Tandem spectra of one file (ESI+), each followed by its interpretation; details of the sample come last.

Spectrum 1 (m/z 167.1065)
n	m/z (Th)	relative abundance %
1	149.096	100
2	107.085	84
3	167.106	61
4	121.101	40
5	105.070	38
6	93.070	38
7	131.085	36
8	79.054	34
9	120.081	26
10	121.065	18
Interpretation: The ion is best explained as C10H15O2+. Elutes at 2.4 min.
Peaks: 79.054 = C6H7+ | 93.070 = C7H9+ | 105.070 = C8H9+ | 107.085 = C8H11+ | 121.065 = C8H9O+ | 121.101 = C9H13+ | 131.085 = C10H11+ | 149.096 = C10H13O+ | 167.106 = C10H15O2+ precursor

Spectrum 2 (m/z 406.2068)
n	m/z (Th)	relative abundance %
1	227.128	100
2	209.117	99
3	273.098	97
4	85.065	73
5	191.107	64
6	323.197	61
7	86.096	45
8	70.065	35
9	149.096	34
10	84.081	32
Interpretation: The ion is C18H32NO9+. Class: Fatty Acyls. (p = 1.00). Elutes at 2.4 min.
Peaks: 85.065 = C5H9O+ | 149.096 = C10H13O+ | 191.107 = C12H15O2+ | 209.117 = C12H17O3+ | 227.128 = C12H19O4+

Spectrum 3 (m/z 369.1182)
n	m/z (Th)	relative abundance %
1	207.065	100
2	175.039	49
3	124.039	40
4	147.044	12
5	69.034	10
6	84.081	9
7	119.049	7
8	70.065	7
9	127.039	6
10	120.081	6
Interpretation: The ion is C17H21O9+. (p = 1.00). Elutes at 2.5 min.
Peaks: 69.034 = C4H5O+ | 119.049 = C8H7O+ | 127.039 = C6H7O3+ | 147.044 = C9H7O2+ | 175.039 = C10H7O3+ | 207.065 = C11H11O4+

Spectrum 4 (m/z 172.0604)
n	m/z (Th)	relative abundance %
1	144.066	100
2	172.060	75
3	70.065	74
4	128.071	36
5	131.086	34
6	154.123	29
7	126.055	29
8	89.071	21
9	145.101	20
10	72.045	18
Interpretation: The ion is C7H10NO4+. (p = 0.98). Elutes at 2.5 min.
Peaks: 70.065 = C4H8N+ | 72.045 = C3H6NO+ | 126.055 = C6H8NO2+ | 128.071 = C6H10NO2+ | 144.066 = C6H10NO3+ | 172.060 = C7H10NO4+ precursor

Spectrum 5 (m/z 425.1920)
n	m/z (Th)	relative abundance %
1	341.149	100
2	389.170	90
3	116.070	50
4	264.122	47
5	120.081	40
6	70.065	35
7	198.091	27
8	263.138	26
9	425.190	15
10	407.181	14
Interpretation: Likely formula C20H28N2O8 ([M+H]+, ion C20H29N2O8+). Class: Carboxylic acids and derivatives. (p = 0.95). Elutes at 2.4 min.
Peaks: 70.065 = C4H8N+ | 116.070 = C5H10NO2+ | 120.081 = C8H10N+ | 198.091 = C13H12NO+ | 263.138 = C14H19N2O3+ | 264.122 = C14H18NO4+ | 341.149 = C19H21N2O4+ | 389.170 = C20H25N2O6+ | 407.181 = C20H27N2O7+ | 425.190 = C20H29N2O8+ precursor
Possible structures for C20H28N2O8 [M+H]+ (probability): O=C(CNC(Cc1ccccc1)C(=O)N1CCCC1C(=O)O)C(O)C(O)C(O)CO (in silico): 13% | O=C(O)C1CCCN1C(=O)C(Cc1ccccc1)NCC1(O)OC(CO)C(O)C1O (in silico): 4% | not listed: 83%

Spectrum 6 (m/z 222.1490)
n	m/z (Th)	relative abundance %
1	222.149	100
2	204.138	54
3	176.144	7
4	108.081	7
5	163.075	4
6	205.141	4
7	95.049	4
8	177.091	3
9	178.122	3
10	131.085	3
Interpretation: The ion is C13H20NO2+. (p = 0.96). Elutes at 2.5 min.
Peaks: 95.049 = C6H7O+ | 108.081 = C7H10N+ | 131.085 = C10H11+ | 163.075 = C10H11O2+ | 176.144 = C12H18N+ | 177.091 = C11H13O2+ | 178.122 = C11H16NO+ | 204.138 = C13H18NO+ | 222.149 = C13H20NO2+ precursor

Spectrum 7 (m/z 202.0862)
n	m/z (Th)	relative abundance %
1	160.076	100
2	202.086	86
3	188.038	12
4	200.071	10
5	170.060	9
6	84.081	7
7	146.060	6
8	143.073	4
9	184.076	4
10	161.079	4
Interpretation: The ion is C12H12NO2+. (p = 0.99). Elutes at 2.5 min.
Peaks: 146.060 = C9H8NO+ | 160.076 = C10H10NO+ | 170.060 = C11H8NO+ | 184.076 = C12H10NO+ | 202.086 = C12H12NO2+ precursor

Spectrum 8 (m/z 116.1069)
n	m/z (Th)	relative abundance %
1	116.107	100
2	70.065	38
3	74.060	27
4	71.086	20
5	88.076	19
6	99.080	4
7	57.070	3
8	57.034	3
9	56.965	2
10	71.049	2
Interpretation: The ion is C6H14NO+. Class: Fatty Acyls. (p = 1.00). Elutes at 2.4 min.
Peaks: 57.034 = C3H5O+ | 57.070 = C4H9+ | 70.065 = C4H8N+ | 71.049 = C4H7O+ | 71.086 = C5H11+ | 74.060 = C3H8NO+ | 88.076 = C4H10NO+ | 99.080 = C6H11O+ | 116.107 = C6H14NO+ precursor

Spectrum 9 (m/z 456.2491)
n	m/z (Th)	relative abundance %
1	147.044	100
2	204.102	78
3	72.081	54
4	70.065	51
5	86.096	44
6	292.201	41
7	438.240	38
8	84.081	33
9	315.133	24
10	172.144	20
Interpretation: Likely formula C25H33N3O5 ([M+H]+, ion C25H34N3O5+). (p = 0.89). Elutes at 2.5 min.
Peaks: 70.065 = C4H8N+ | 72.081 = C4H10N+ | 84.081 = C5H10N+ | 86.096 = C5H12N+ | 147.044 = C9H7O2+ | 172.144 = C8H18N3O+ | 204.102 = C12H14NO2+ | 292.201 = C16H26N3O2+ | 315.133 = C17H19N2O4+ | 438.240 = C25H32N3O4+

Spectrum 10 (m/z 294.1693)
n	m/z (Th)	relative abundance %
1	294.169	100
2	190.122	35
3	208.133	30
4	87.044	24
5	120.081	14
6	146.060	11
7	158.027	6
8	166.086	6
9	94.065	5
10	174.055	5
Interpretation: Best ion formula, uncertain: C16H24NO4+. (p = 0.70). Elutes at 2.4 min.
Peaks: 87.044 = C4H7O2+ | 94.065 = C6H8N+ | 120.081 = C8H10N+ | 146.060 = C9H8NO+ | 166.086 = C9H12NO2+ | 190.122 = C12H16NO+ | 208.133 = C12H18NO2+ | 294.169 = C16H24NO4+ precursor

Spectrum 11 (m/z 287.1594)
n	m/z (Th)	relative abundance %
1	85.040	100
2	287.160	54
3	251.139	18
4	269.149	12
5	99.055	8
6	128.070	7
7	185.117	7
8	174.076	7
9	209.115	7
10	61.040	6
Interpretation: Best ion formula, uncertain: C13H23N2O5+. (p = 0.72). Elutes at 2.6 min.
Peaks: 85.040 = C3H5N2O+ | 99.055 = C4H7N2O+ | 128.070 = C6H10NO2+ | 174.076 = C7H12NO4+ | 185.117 = C10H17O3+ | 251.139 = C13H19N2O3+ | 269.149 = C13H21N2O4+ | 287.160 = C13H23N2O5+ precursor

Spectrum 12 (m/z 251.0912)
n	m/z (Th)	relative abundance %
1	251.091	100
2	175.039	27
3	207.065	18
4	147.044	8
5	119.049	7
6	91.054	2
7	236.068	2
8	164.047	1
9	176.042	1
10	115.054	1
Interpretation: The ion is C13H15O5+. Class: Cinnamic acids and derivatives. (p = 1.00). Elutes at 2.4 min.
Peaks: 91.054 = C7H7+ | 119.049 = C8H7O+ | 147.044 = C9H7O2+ | 175.039 = C10H7O3+ | 207.065 = C11H11O4+ | 251.091 = C13H15O5+ precursor

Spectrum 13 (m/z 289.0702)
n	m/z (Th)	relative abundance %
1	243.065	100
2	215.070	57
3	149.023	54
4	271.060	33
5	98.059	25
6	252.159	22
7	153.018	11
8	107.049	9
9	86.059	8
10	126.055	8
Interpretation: Likely formula C15H12O6 ([M+H]+, ion C15H13O6+). (p = 1.00). Elutes at 2.4 min.
Peaks: 107.049 = C7H7O+ | 149.023 = C8H5O3+ | 153.018 = C7H5O4+ | 215.070 = C13H11O3+ | 243.065 = C14H11O4+ | 271.060 = C15H11O5+
Possible structures for C15H12O6 [M+H]+ (probability): Dihydrokaempferol, O=C1c2c(O)cc(O)cc2OC(c2ccc(O)cc2)C1O: 18% | Maesopsin, O=C1c2c(O)cc(O)cc2OC1(O)Cc1ccc(O)cc1: 6% | 3,3,5,7-tetrahydroxy-2-phenyl-2H-chromen-4-one, O=C1c2c(O)cc(O)cc2OC(c2ccccc2)C1(O)O: 5% | not listed: 71%

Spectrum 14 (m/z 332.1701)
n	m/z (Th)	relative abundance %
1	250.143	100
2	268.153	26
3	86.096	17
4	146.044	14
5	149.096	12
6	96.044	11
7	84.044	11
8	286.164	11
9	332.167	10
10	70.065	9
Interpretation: The ion is C15H26NO7+. Class: Carboxylic acids and derivatives. (p = 1.00). Elutes at 2.3 min.
Peaks: 70.065 = C4H8N+ | 84.044 = C4H6NO+ | 86.096 = C5H12N+ | 96.044 = C5H6NO+ | 146.044 = C5H8NO4+ | 149.096 = C10H13O+ | 250.143 = C14H20NO3+ | 268.153 = C14H22NO4+ | 286.164 = C14H24NO5+ | 332.167 = C15H26NO7+ precursor

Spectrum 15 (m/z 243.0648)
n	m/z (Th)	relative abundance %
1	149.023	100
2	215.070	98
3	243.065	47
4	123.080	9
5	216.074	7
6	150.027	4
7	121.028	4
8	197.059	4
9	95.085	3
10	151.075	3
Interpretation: The ion is C14H11O4+. (p = 1.00). Elutes at 2.4 min.
Peaks: 149.023 = C8H5O3+ | 215.070 = C13H11O3+ | 243.065 = C14H11O4+ precursor

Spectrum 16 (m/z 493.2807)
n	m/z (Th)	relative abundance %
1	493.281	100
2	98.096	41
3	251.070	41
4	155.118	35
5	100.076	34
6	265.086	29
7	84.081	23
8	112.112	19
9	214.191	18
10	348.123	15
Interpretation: Likely formula C28H36N4O4 ([M+H]+, ion C28H37N4O4+). (p = 1.00). Elutes at 2.5 min.
Peaks: 84.081 = C5H10N+ | 98.096 = C6H12N+ | 100.076 = C5H10NO+ | 112.112 = C7H14N+ | 155.118 = C8H15N2O+ | 214.191 = C11H24N3O+ | 251.070 = C16H11O3+ | 265.086 = C17H13O3+ | 348.123 = C21H18NO4+ | 493.281 = C28H37N4O4+ precursor
Possible structures for C28H36N4O4 [M+H]+ (probability): O=C1C2c3cc(ccc3OC2c2ccc(O)cc2)C2CC(O)=NCCCN1CCCCNCCCN2: 28% | O=C1CC2NCCCNCCCCN(CCCN1)C(=O)C=Cc1ccc(O)c(c1)Oc1ccc2cc1: 17% | O=C1CC2NCCCCNCCCN(CCCN1)C(=O)C1c3cc2ccc3OC1c1ccc(O)cc1: 5% | O=C1CC2NCCCNCCCCN(CCCN1)C(=O)C1c3c(cccc32)OC1c1ccc(O)cc1: 4% | not listed: 46%

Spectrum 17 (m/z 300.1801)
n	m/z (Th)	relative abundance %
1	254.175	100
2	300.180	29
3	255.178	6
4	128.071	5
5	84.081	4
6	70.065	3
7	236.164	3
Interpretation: The ion is C15H26NO5+. Class: Carboxylic acids and derivatives. (p = 1.00). Elutes at 2.5 min.
Peaks: 84.081 = C5H10N+ | 128.071 = C6H10NO2+ | 254.175 = C14H24NO3+ | 300.180 = C15H26NO5+ precursor

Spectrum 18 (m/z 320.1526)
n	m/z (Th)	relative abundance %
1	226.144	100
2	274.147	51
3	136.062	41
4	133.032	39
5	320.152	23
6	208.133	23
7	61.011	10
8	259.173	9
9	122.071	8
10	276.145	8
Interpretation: Likely formula C14H25NO5S ([M+H]+, ion C14H26NO5S+). Class: Carboxylic acids and derivatives. (p = 0.97). Elutes at 2.5 min.
Peaks: 61.011 = C2H5S+ | 133.032 = C5H9O2S+ | 208.133 = C12H18NO2+ | 226.144 = C12H20NO3+ | 274.147 = C13H24NO3S+ | 320.152 = C14H26NO5S+ precursor
Possible structures for C14H25NO5S [M+H]+ (probability): CSCCC(NC(=O)CCCCCCCC(=O)O)C(=O)O (in silico): 16% | not listed: 84%

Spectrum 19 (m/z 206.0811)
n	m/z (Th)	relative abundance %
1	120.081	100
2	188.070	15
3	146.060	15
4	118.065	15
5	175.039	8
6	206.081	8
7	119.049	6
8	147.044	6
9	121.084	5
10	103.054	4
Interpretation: The ion is C11H12NO3+. (p = 1.00). Elutes at 2.6 min.
Peaks: 118.065 = C8H8N+ | 119.049 = C8H7O+ | 120.081 = C8H10N+ | 146.060 = C9H8NO+ | 147.044 = C9H7O2+ | 175.039 = C10H7O3+ | 188.070 = C11H10NO2+ | 206.081 = C11H12NO3+ precursor

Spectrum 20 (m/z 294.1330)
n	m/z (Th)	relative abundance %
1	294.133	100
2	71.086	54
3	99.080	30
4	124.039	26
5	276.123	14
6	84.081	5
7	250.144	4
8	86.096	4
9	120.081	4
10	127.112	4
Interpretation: The ion is C15H20NO5+. (p = 0.99). Elutes at 2.6 min.
Peaks: 71.086 = C5H11+ | 84.081 = C5H10N+ | 86.096 = C5H12N+ | 99.080 = C6H11O+ | 120.081 = C8H10N+ | 124.039 = C6H6NO2+ | 127.112 = C8H15O+ | 250.144 = C14H20NO3+ | 276.123 = C15H18NO4+ | 294.133 = C15H20NO5+ precursor

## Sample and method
Source given for the study: C57BL/6N
Mass spectrometer: Q Exactive
Study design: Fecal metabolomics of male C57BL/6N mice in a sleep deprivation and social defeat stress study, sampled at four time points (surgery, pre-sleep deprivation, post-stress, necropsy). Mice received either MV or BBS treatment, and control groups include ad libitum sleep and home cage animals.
Run details: extract: methanol-water (1:1); method: C18 reverse phase, positive mode, Q Exactive; latitude and longitude as deposited: 42.06 N, 87.67 W; material: control food; time: necropsy
Study: ONR Primary - Stool
